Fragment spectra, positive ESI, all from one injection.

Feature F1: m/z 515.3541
70.0654;312 (C4H8N+)
72.0810;994 (C4H10N+)
84.0809;347 (C5H10N+)
86.0964;88 (C5H12N+)
129.1022;420 (C6H13N2O+)
130.0864;262 (C6H12NO2+)
136.0618;175 (C5H6N5+)
143.1179;599 (C7H15N2O+)
147.1128;511 (C6H15N2O2+)
171.1128;999 (C8H15N2O2+)
171.1487;171 (C9H19N2O+)
225.1596;147 (C12H21N2O2+)
228.1705;64 (C11H22N3O2+)
246.1810;341 (C11H24N3O3+)
270.1809;428 (C13H24N3O3+)
296.1591;109 (C12H20N6O3+•)
345.2493;119 (C16H33N4O4+ (C8H14N2O2 lost))
515.3564;501 (precursor)
Call: Likely formula C24H46N6O6 ([M+H]+, ion C24H47N6O6+). Class: Polypeptides. Estimated probability 0.99. Retention time: 32 s.
Chance of each structure for C24H46N6O6 [M+H]+: CC(N)C(=O)NC(C(=O)NC(C(=O)NC(C(=O)NC(CCCCN)C(=O)O)C(C)C)C(C)C)C(C)C (in silico): 0.18; other: 0.82

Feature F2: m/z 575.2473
70.0655;413 (C4H8N+)
72.0811;277 (C4H10N+)
74.0602;47 (C3H8NO+)
84.0445;125 (C4H6NO+)
84.0812;55 (C5H10N+)
86.0966;256 (C5H12N+)
110.0714;623 (C5H8N3+)
114.0916;137 (C6H12NO+)
129.1024;150 (C6H13N2O+)
136.0760;510 (C8H10NO+)
142.0863;162 (C7H12NO2+)
156.0771;999 (C6H10N3O2+)
173.1294;34
175.1199;34
257.1132;51 (C11H17N2O5+)
301.1289;43
319.1405;67 (C15H19N4O4+)
575.2479;55 (precursor)
Call: Likely formula C26H34N6O9 ([M+H]+, ion C26H35N6O9+). Class: Polypeptides. Estimated probability 0.99. Retention time: 125 s.
Chance of each structure for C26H34N6O9 [M+H]+: CC(=O)NC(C(=O)NC(CC(=O)O)C(=O)NC(Cc1ccc(O)cc1)C(=O)NC(Cc1cnc[nH]1)C(=O)O)C(C)C (in silico): 0.11; other: 0.89

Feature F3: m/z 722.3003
70.0655;999 (C4H8N+)
84.0447;67 (C4H6NO+)
84.0811;91 (C5H10N+)
86.0966;134 (C5H12N+)
87.0555;69 (C3H7N2O+)
102.0553;75 (C4H8NO2+)
116.0707;72 (C5H10NO2+)
120.0809;238 (C8H10N+)
129.1022;109 (C6H13N2O+)
162.0914;69 (C10H12NO+)
199.1078;393 (C9H15N2O3+)
201.0873;255 (C8H13N2O4+)
207.1131;583 (C11H15N2O2+)
219.0985;55
227.1027;471 (C10H15N2O4+)
235.1085;125 (C12H15N2O3+)
298.1401;67
316.1505;866
Call: The ion is C31H44N7O13+. Class: Polypeptides. Estimated probability 0.93. Retention time: 148 s.

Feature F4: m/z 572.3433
59.0561;30
67.0547;32
75.8868;32
81.0700;40
104.1071;202
123.0441;834 (C7H7O2+)
124.0481;40
140.0683;142
147.0443;69 (C9H7O2+)
313.2715;36
344.3573;34
361.2744;999 (C23H37O3+)
362.2776;128
379.2841;273 (C23H39O4+ (C6H11NO6 lost))
380.2874;54
385.2768;41
437.2698;61 (C28H37O4+ (CH13NO6 lost))
445.2362;57
Call: The ion is C29H50NO10+. Estimated probability 0.98. Retention time: 355 s.

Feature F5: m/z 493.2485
82.9851;17
95.0856;21
162.9554;18
296.7371;20
416.6738;24
429.2313;170 (C31H29N2+ (CH2O2 + H2O lost))
440.2094;19
447.2424;416 (C31H31N2O+ (CH2O2 lost))
448.2469;91
456.3695;30
465.2529;999 (C31H33N2O2+ (CO lost))
466.2577;78
488.2719;23
Call: Level 4: C32H32N2O3 | [M+H]+. Retention time: 272 s.

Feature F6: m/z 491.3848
86.0965;886 (C5H12N+)
103.1231;159 (C5H15N2+)
108.0380;35
120.0807;39 (C8H10N+)
126.0213;37
148.8843;33
150.0584;32
220.1916;34
298.2447;41
320.2212;41 (C19H30NO3+ (C10H21NO lost))
423.0327;34
473.3736;472 (C29H49N2O3+ (H2O lost))
474.3621;57
491.3852;999 (precursor)
Call: Likely formula C29H50N2O4 ([M+H]+, ion C29H51N2O4+). Class: Steroids and steroid derivatives. Estimated probability 0.77. Retention time: 235 s.
Chance of each structure for C29H50N2O4 [M+H]+: CC(CCC(=O)NCCCCCN)C1CCC2C3C(O)CC4CC(O)CCC4(C)C3CC(=O)C12C (in silico): 0.11; CC(CCC(=O)NCCCCCN)C1CCC2C3C(=O)C(O)C4CC(O)CCC4(C)C3CCC12C (in silico): 0.04; other: 0.85

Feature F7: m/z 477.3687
70.0654;32 (C4H8N+)
72.0810;413 (C4H10N+)
85.0286;46 (C4H5O2+)
86.0964;46 (C5H12N+)
89.1075;39 (C4H13N2+)
126.0221;171
157.1017;36 (C12H13+)
185.1331;30 (C14H17+)
225.1280;34 (C16H17O+)
317.2260;32
335.2394;129
353.2460;113
366.2427;31
442.3296;56
459.3582;138 (C28H47N2O3+ (H2O lost))
460.3429;407 (C28H46NO4+ (NH3 lost))
461.3452;43
477.3691;999 (precursor)
Call: Likely formula C28H48N2O4 ([M+H]+, ion C28H49N2O4+). Class: Steroids and steroid derivatives. Estimated probability 0.92. Retention time: 230 s.
Chance of each structure for C28H48N2O4 [M+H]+: CC(CCC(=O)NCCCCN)C1CCC2C3C(=O)C(O)C4CC(O)CCC4(C)C3CCC12C (in silico): 0.15; CC(CCC(=O)NCCCCN)C1CCC2C3C(O)CC4CC(=O)CCC4(C)C3CC(O)C12C (in silico): 0.05; other: 0.80

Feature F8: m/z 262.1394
60.0812;228 (C3H10N+)
70.0654;223 (C4H8N+ (C6H12N2O5 lost))
76.0395;178 (C2H6NO2+ (C8H14N2O3 lost))
84.0445;329 (C4H6NO+ (C6H14N2O4 lost))
84.0809;840 (C5H10N+ (C5H10N2O5 lost))
85.0285;999 (C4H5O2+ (C6H15N3O3 lost))
90.0550;209 (C3H8NO2+ (C7H12N2O3 lost))
104.1070;211 (C5H14NO+ (C5H6N2O4 lost))
118.0863;187 (C5H12NO2+ (C5H8N2O3 lost))
129.1022;285 (C6H13N2O+ (C4H7NO4 lost))
130.0501;243 (C5H8NO3+ (C5H12N2O2 lost))
130.0863;352 (C6H12NO2+ (C4H8N2O3 lost))
132.0767;961 (C4H10N3O2+ (C6H10O3 lost))
133.0608;487 (C4H9N2O3+ (C6H11NO2 lost))
134.0449;224 (C4H8NO4+ (C6H12N2O lost))
137.0458;813
147.1128;470 (C6H15N2O2+ (C4H5NO3 lost))
199.1074;216 (C9H15N2O3+ (CH5NO2 lost))
Call: Ion formula probably C10H20N3O5+. Estimated probability 0.53. Retention time: 19 s.

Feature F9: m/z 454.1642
56.0500;230 (C3H6N+)
70.0654;406 (C4H8N+)
72.0811;288 (C4H10N+)
84.0811;115 (C5H10N+)
86.0965;617 (C5H12N+)
88.0394;263 (C3H6NO2+)
98.0602;294 (C5H8NO+)
104.0527;695 (C4H10NS+)
120.0807;999 (C8H10N+)
146.0633;833 (C6H12NOS+)
166.0862;781 (C9H12NO2+)
174.0580;490 (C7H12NO2S+)
175.0871;131 (C10H11N2O+)
200.0709;146
221.0922;89 (C11H13N2O3+)
235.1081;323 (C12H15N2O3+)
246.0751;120 (C5H16N3O6S+)
281.1127;593 (C13H17N2O5+ (C7H11NO2S lost))
Call: Likely formula C20H27N3O7S ([M+H]+, ion C20H28N3O7S+). Class: Polypeptides. Estimated probability 0.99. Retention time: 203 s.
Chance of each structure for C20H27N3O7S [M+H]+: CSCCC(NC(C)=O)C(=O)NC(CC(=O)O)C(=O)NC(Cc1ccccc1)C(=O)O (in silico): 0.23; other: 0.77

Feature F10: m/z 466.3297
64.9548;51
64.9778;125
84.0811;73 (C5H10N+)
90.9763;56
180.0345;53
194.9362;95
214.9074;65
262.9227;222
294.3154;999 (C20H40N+ (C3H9O6P lost))
295.3184;65
312.3256;377 (C20H42NO+ (C3H7O5P lost))
352.0912;62
362.8572;64
392.2910;64 (C20H43NO4P+ (C3H6O2 lost))
448.3190;109 (C23H47NO5P+ (H2O lost))
466.3318;226 (precursor)
Call: Likely formula C23H48NO6P ([M+H]+, ion C23H49NO6P+). Class: Glycerophospholipids. Estimated probability 0.93. Retention time: 421 s.
Chance of each structure for C23H48NO6P [M+H]+: CCCCCCCCC=CCCCCCCCCNCCOP(=O)(O)OCC(O)CO (in silico): 0.15; other: 0.85

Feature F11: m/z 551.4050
70.0654;18 (C4H8N+)
84.0808;34 (C5H10N+)
86.0965;38 (C5H12N+)
112.0758;60 (C6H10NO+)
125.1073;35 (C7H13N2+)
126.0914;237 (C7H12NO+)
143.1183;62 (C7H15N2O+)
144.1017;62 (C7H14NO2+)
319.2418;35
337.2527;17
394.3121;91
412.3218;94
430.3326;77 (C27H44NO3+ (C4H11NO3 lost))
448.3425;48 (C27H46NO4+ (C4H9NO2 lost))
497.3752;56 (C31H49N2O3+ (3 H2O lost))
515.3826;62 (C31H51N2O4+ (2 H2O lost))
533.3911;86
551.4056;999 (precursor)
Call: Likely formula C31H54N2O6 ([M+H]+, ion C31H55N2O6+). Class: Steroids and steroid derivatives. Estimated probability 0.94. Retention time: 247 s.
Chance of each structure for C31H54N2O6 [M+H]+: CC(CCC(=O)NCCCNCCCC(=O)O)C1CCC2C3C(O)CC4CC(O)CCC4(C)C3CC(O)C12C (in silico): 0.15; other: 0.85

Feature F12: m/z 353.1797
70.0654;30 (C4H8N+)
72.0811;32 (C4H10N+)
84.0446;23 (C4H6NO+)
84.0810;22 (C5H10N+)
86.0964;22 (C5H12N+)
116.0707;7
120.0808;231 (C8H10N+)
121.0841;37
123.0528;24 (C4H8N2NaO+)
129.1022;7
143.1180;22 (C7H15N2O+)
194.0902;13 (C7H13N3NaO2+ (C7H13NO3 lost))
223.1083;40 (C11H15N2O3+ (C3H11N2NaO2 lost))
224.1106;11
293.1599;5
335.1694;40 (C14H24N4NaO4+ (H2O lost))
353.1800;999 (precursor)
Call: Likely formula C14H26N4O5 ([M+Na]+, ion C14H26N4NaO5+). Another ion of the same compound would help confirm this. Estimated probability 0.93. Retention time: 61 s.

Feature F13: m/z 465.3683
75.0920;36 (C3H11N2+)
76.0394;36 (C2H6NO2+)
112.0758;136 (C6H10NO+)
114.0914;56 (C6H12NO+)
126.0220;59
159.1171;33 (C12H15+)
161.1330;34 (C12H17+)
319.2418;91 (C24H31+ (C3H18N2O4 lost))
337.2529;66 (C24H33O+ (C3H16N2O3 lost))
394.3109;432 (C27H40NO+ (H9NO3 lost))
395.3155;53
411.3371;92 (C27H43N2O+ (3 H2O lost))
412.3241;189
429.3482;135 (C27H45N2O2+ (2 H2O lost))
430.3349;102
447.3582;134 (C27H47N2O3+ (H2O lost))
448.3440;92 (C27H46NO4+ (NH3 lost))
465.3690;999 (precursor)
Call: 1,3-diaminopropane-CA, CC(CCC(=O)NCCCN)C1CCC2C3C(O)CC4CC(O)CCC4(C)C3CC(O)C12C or a close isomer (C27H48N2O4, [M+H]+). Class: Steroids and steroid derivatives. Estimated probability 0.92. Retention time: 242 s.
Chance of each structure for C27H48N2O4 [M+H]+: 1,3-diaminopropane-CA, CC(CCC(=O)NCCCN)C1CCC2C3C(O)CC4CC(O)CCC4(C)C3CC(O)C12C: 0.36; CC(CCC(=O)NCCCN)C1CCC2C3C(O)C(O)C4CC(O)CCC4(C)C3CCC12C (in silico): 0.03; other: 0.61

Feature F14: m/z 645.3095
70.0655;856 (C4H8N+)
84.0445;112 (C4H6NO+)
84.0808;85 (C5H10N+)
86.0964;102 (C5H12N+)
102.0550;293 (C4H8NO2+)
112.0394;74 (C5H6NO2+)
130.0500;178 (C5H8NO3+)
141.1025;79 (C7H13N2O+)
167.0820;80 (C8H11N2O2+)
169.0972;139 (C8H13N2O2+)
195.0765;269 (C9H11N2O3+)
213.0870;203 (C9H13N2O4+)
215.1393;999 (C10H19N2O3+)
241.0820;162 (C10H13N2O5+)
324.1194;76 (C14H18N3O6+)
342.1301;628 (C14H20N3O7+)
360.1405;124 (C14H22N3O8+)
413.1670;284
Call: Likely formula C27H44N6O12 ([M+H]+, ion C27H45N6O12+). Class: Polypeptides. Estimated probability 0.90. Retention time: 140 s.

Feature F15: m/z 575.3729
95.0857;130 (C7H11+)
97.1012;73 (C7H13+)
126.0221;437
133.1010;54 (C10H13+)
145.1012;329 (C11H13+)
159.1169;247 (C12H15+)
185.1330;52 (C14H17+)
199.1482;72 (C15H19+)
213.1625;95
227.1791;76 (C17H23+)
241.1954;148 (C18H25+)
250.1103;68
253.1947;153 (C19H25+)
379.3008;399 (C27H39O+ (C2H16N2O6S lost))
465.2527;124
504.3148;999 (C29H46NO4S+ (H9NO3 lost))
505.3181;173
522.3250;347 (C29H48NO5S+ (2 H2O + NH3 lost))
Call: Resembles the [M+NH4]+ spectrum of trihydroxycholestanoic acid (CC(CCCC(C)C1CCC2C3C(O)CC4CC(O)CCC4(C)C3CC(O)C12C)C(=O)O, m/z 468.3684); the precursor differs by +C2H5NO2S. So [M+NH4]+ of C29H51NO7S. The formula is firmer than the structure. Retention time: 285 s.

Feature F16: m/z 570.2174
70.0656;205 (C4H8N+)
72.0811;62 (C4H10N+)
86.0967;264 (C5H12N+)
91.9306;45
104.1071;279 (C5H14NO+)
120.0810;57 (C8H10N+)
184.0732;468 (C9H12O4+•)
221.1281;46
234.9941;47 (C3H7O12+)
290.0139;155 (C9H8NO10+)
354.0431;53
474.1433;46
516.1865;404 (C26H30NO10+ (3 H2O lost))
534.1955;625 (C26H32NO11+ (2 H2O lost))
535.1998;82
552.2097;999 (C26H34NO12+ (H2O lost))
553.2079;200
570.2205;350 (precursor)
Call: Best formula C26H35NO13 as [M+H]+; not identified further. Retention time: 225 s.

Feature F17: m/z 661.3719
70.0654;464 (C4H8N+)
72.0811;251 (C4H10N+)
84.0809;243 (C5H10N+)
86.0965;357 (C5H12N+)
87.0553;577 (C3H7N2O+)
104.0527;133 (C4H10NS+)
129.1021;410 (C6H13N2O+)
130.0865;138 (C6H12NO2+)
143.1179;999 (C7H15N2O+)
147.1129;273 (C6H15N2O2+)
169.0975;161
171.1128;597 (C8H15N2O2+)
186.1236;365 (C8H16N3O2+)
214.1191;189 (C9H16N3O3+)
278.1516;235
285.1551;770
356.2281;102
661.3705;310 (precursor)
Call: Likely formula C28H52N8O8S ([M+H]+, ion C28H53N8O8S+). Class: Carboxylic acids and derivatives. Estimated probability 0.91. Retention time: 135 s.

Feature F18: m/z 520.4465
70.0655;225 (C4H8N+)
72.0812;493 (C4H10N+)
84.0442;47 (C4H6NO+)
84.0810;85 (C5H10N+)
86.0966;510 (C5H12N+)
120.0806;88 (C8H10N+)
187.1445;66 (C9H19N2O2+)
228.0488;45
241.1657;43
271.0595;153
272.0634;84
330.7836;41
400.4493;41
432.3481;601 (C27H46NO3+ (C4H12N2 lost))
450.8427;42
464.9181;39
503.4194;234 (C31H55N2O3+ (NH3 lost))
520.4481;999 (precursor)
Call: The ion is C31H58N3O3+. Estimated probability 1.00. Retention time: 218 s.

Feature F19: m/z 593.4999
58.0656;31 (C3H8N+)
70.0654;42 (C4H8N+)
72.0811;44 (C4H10N+)
84.0808;78 (C5H10N+)
86.0965;44
112.0758;30 (C6H10NO+)
112.1121;538 (C7H14N+)
120.0809;22
129.1386;999 (C7H17N2+)
130.1421;38
394.3111;17
412.3206;28
430.3326;27
448.3423;32 (C27H46NO4+ (C7H19N3 lost))
501.4046;29 (C31H53N2O3+ (C3H12N2O lost))
519.4157;174 (C31H55N2O4+ (C3H10N2 lost))
520.4198;40
593.5004;452 (precursor)
Call: Level 2: C34H64N4O4 | [M+H]+ | C(CN)CNCCCCNCCCNC(=O)CCC(C)C1CCC2C3C(O)CC4CC(O)CCC4(C)C3CC(O)C12C No standard was run, so an isomer is possible. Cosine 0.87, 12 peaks. Retention time: 206 s.

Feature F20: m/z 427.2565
70.0655;999 (C4H8N+)
72.0811;177 (C4H10N+)
74.0604;113 (C3H8NO+)
84.0446;125 (C4H6NO+)
84.0810;173 (C5H10N+)
86.0966;434 (C5H12N+)
110.0715;116 (C5H8N3+)
116.0708;399 (C5H10NO2+)
120.0808;131 (C8H10N+)
129.1024;182 (C6H13N2O+)
171.1130;194 (C8H15N2O2+)
183.1495;225 (C10H19N2O+)
199.1079;449 (C9H15N2O3+)
211.1441;226 (C11H19N2O2+)
217.1189;153 (C9H17N2O4+)
280.1268;155
312.1917;145 (C15H26N3O4+ (C5H9NO2 lost))
427.2560;124 (precursor)
Call: Likely formula C20H34N4O6 ([M+H]+, ion C20H35N4O6+). Estimated probability 0.98. Retention time: 146 s.
Chance of each structure for C20H34N4O6 [M+H]+: CC(C)CC(N)C(=O)N1CCCC1C(=O)NC(C(=O)N1CCCC1C(=O)O)C(C)O (in silico): 0.11; CCC(C)C(N)C(=O)N1CCCC1C(=O)NC(C(=O)N1CCCC1C(=O)O)C(C)O (in silico): 0.07; other: 0.82

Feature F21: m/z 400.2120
71.0861;24
83.0492;39
90.9770;20
105.0699;999 (C8H9+)
106.0734;19
115.0369;27
119.0494;39
121.0651;212 (C8H9O+)
128.9540;33
129.0546;82 (C6H9O3+)
147.0648;27
249.1118;30
368.9772;25
Call: Ion formula probably C23H30NO5+. Estimated probability 0.68. Retention time: 366 s.

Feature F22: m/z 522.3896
72.0812;180 (C4H10N+)
98.0602;230 (C5H8NO+)
115.0867;740 (C5H11N2O+)
148.0039;713
197.1288;420 (C10H17N2O2+)
209.1322;153 (C16H17+)
319.2410;214
337.2523;384
425.3532;815 (C28H45N2O+ (CH7NO4 lost))
426.3589;153
443.3651;199 (C28H47N2O2+ (CH5NO3 lost))
451.3322;999 (C29H43N2O2+ (H9NO3 lost))
452.3353;214
469.3439;214 (C29H45N2O3+ (2 H2O + NH3 lost))
486.2652;259
486.3673;172 (C29H48N3O3+ (2 H2O lost))
504.3793;212 (C29H50N3O4+ (H2O lost))
522.3914;420 (precursor)
Call: Likely formula C29H51N3O5 ([M+H]+, ion C29H52N3O5+). Class: Steroids and steroid derivatives. Estimated probability 0.93. Retention time: 263 s.
Chance of each structure for C29H51N3O5 [M+H]+: CC(CCC(=O)NCCCCNC(N)=O)C1CCC2C3C(O)C(O)C4CC(O)CCC4(C)C3CCC12C: 0.16; CC(CCC(=O)NCCCCNC(N)=O)C1C(O)CC2C3C(O)CC4CC(O)CCC4(C)C3CCC21C (in silico): 0.04; other: 0.80

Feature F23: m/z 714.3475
70.0654;429 (C4H8N+)
72.0812;151 (C4H10N+)
84.0447;72 (C4H6NO+)
84.0809;335 (C5H10N+)
86.0966;179 (C5H12N+)
102.0551;60 (C4H8NO2+)
104.0529;31
110.0714;79 (C5H8N3+)
120.0809;802 (C8H10N+)
129.1023;999 (C6H13N2O+)
136.0761;74 (C8H10NO+)
141.1023;27
169.0975;30
186.1237;266 (C8H16N3O2+)
261.1219;107
273.1561;34
367.1967;29
714.3433;67 (precursor)
Call: The ion is C34H48N7O10+. Class: Polypeptides. Estimated probability 0.95. Retention time: 169 s.

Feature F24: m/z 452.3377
62.0605;671 (C2H8NO+)
81.0701;43 (C6H9+)
105.0698;46 (C8H9+)
107.0863;43 (C8H11+)
121.1014;45 (C9H13+)
144.1018;238 (C7H14NO2+)
145.1023;38
199.1485;43 (C15H19+)
209.1334;196 (C16H17+)
211.1480;69 (C16H19+)
213.1643;158 (C16H21+)
227.1443;93
310.0499;41
319.2422;225 (C24H31+ (C2H15NO5 lost))
337.2529;283 (C24H33O+ (C2H13NO4 lost))
398.3055;999 (C26H40NO2+ (3 H2O lost))
399.3116;68
416.3165;199 (C26H42NO3+ (2 H2O lost))
Call: Likely formula C26H45NO5 ([M+H]+, ion C26H46NO5+). Class: Steroids and steroid derivatives. Estimated probability 0.97. Retention time: 273 s.

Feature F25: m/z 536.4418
56.0499;27 (C3H6N+)
70.0654;196 (C4H8N+)
72.0811;557 (C4H10N+)
84.0444;26 (C4H6NO+)
84.0809;100 (C5H10N+)
86.0965;198 (C5H12N+)
110.0715;30 (C5H8N3+)
120.0808;47 (C8H10N+)
129.1023;96 (C6H13N2O+)
136.0758;29 (C8H10NO+)
412.3210;23
430.3345;34
448.3419;534 (C27H46NO4+ (C4H12N2 lost))
449.3459;89
465.3690;83 (C27H49N2O4+ (C4H9N lost))
519.4164;258 (C31H55N2O4+ (NH3 lost))
520.4182;33
536.4423;999 (precursor)
Call: The ion is C31H58N3O4+. Estimated probability 0.99. Retention time: 197 s.

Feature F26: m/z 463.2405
70.0653;247 (C4H8N+)
72.0812;153 (C4H10N+)
74.0604;161 (C3H8NO+)
84.0447;74 (C4H6NO+)
86.0966;999 (C5H12N+)
101.0712;78 (C4H9N2O+)
102.0552;156 (C4H8NO2+)
129.1025;156 (C6H13N2O+)
140.0706;184 (C7H10NO2+)
168.0660;149 (C8H10NO3+)
185.0928;158 (C8H13N2O3+)
203.1028;568 (C8H15N2O4+)
215.1394;145 (C10H19N2O3+)
231.0979;805 (C9H15N2O5+)
231.1194;59
233.1500;331 (C10H21N2O4+)
252.0732;258 (C11H12N2O5+•)
344.1839;60
Call: Likely formula C19H34N4O9 ([M+H]+, ion C19H35N4O9+). Class: Polypeptides. Estimated probability 0.93. Retention time: 43 s.
Chance of each structure for C19H34N4O9 [M+H]+: CC(C)CC(NC(=O)C(CCC(=O)O)NC(=O)C(N)C(C)O)C(=O)NC(C(=O)O)C(C)O (in silico): 0.08; CCC(C)C(NC(=O)C(CCC(=O)O)NC(=O)C(N)C(C)O)C(=O)NC(C(=O)O)C(C)O (in silico): 0.04; other: 0.88

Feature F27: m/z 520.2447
56.0500;110 (C3H6N+)
70.0654;356 (C4H8N+)
72.0811;722 (C4H10N+)
84.0444;304 (C4H6NO+)
84.0808;588 (C5H10N+)
86.0965;231 (C5H12N+)
102.0550;999 (C4H8NO2+)
104.0527;391 (C4H10NS+)
129.1022;991 (C6H13N2O+)
130.0864;636 (C6H12NO2+)
146.0636;558 (C6H12NOS+)
147.1128;734 (C6H15N2O2+)
173.0920;98 (C7H13N2O3+)
174.0581;659 (C7H12NO2S+)
218.1500;590 (C9H20N3O3+)
303.1016;431 (C12H19N2O5S+)
329.1823;101 (C14H25N4O5+ (C7H13NO3S lost))
520.2440;714 (precursor)
Call: Likely formula C21H37N5O8S ([M+H]+, ion C21H38N5O8S+). Class: Polypeptides. Estimated probability 0.98. Retention time: 37 s.
Chance of each structure for C21H37N5O8S [M+H]+: CSCCC(NC(C)=O)C(=O)NC(CCC(=O)O)C(=O)NC(C)C(=O)NC(CCCCN)C(=O)O (in silico): 0.22; other: 0.78

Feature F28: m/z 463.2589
56.0500;147 (C3H6N+)
70.0655;473 (C4H8N+)
72.0811;256 (C4H10N+)
74.0603;334 (C3H8NO+)
84.0446;122 (C4H6NO+)
84.0809;235 (C5H10N+)
86.0966;999 (C5H12N+)
104.0529;289 (C4H10NS+)
118.0863;116 (C5H12NO2+)
120.0810;120 (C8H10N+)
129.1024;254 (C6H13N2O+)
169.1338;764 (C9H17N2O+)
173.1287;154 (C8H17N2O2+)
201.1237;230 (C9H17N2O3+)
217.1373;547 (C10H21N2OS+)
219.1344;639 (C9H19N2O4+)
245.1318;187
332.1652;144
Call: Likely formula C20H38N4O6S ([M+H]+, ion C20H39N4O6S+). Class: Carboxylic acids and derivatives. Estimated probability 0.93. Retention time: 159 s.

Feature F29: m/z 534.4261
70.0655;64
72.0810;603 (C4H10N+)
84.0809;21 (C5H10N+)
86.0964;85
112.0760;18 (C6H10NO+)
112.1120;22 (C7H14N+)
120.0810;28
126.0219;18
129.1020;22
428.3155;121
445.3430;26 (C27H45N2O3+ (C4H11NO lost))
446.3265;593 (C27H44NO4+ (C4H12N2 lost))
447.3299;76
463.3529;122
464.3557;18
517.3999;347 (C31H53N2O4+ (NH3 lost))
518.4045;56
534.4264;999 (precursor)
Call: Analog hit: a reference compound | CC(CCC(=O)NCCCNCCCCN)C1CCC2C3C(O)CC4CC(O)CCC4(C)C3CCC12C | [M+H]+ | delta +13.9793 | +O -H2. So [M+H]+ of C31H55N3O4. The scaffold is a hypothesis. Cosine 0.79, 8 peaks. Retention time: 204 s.
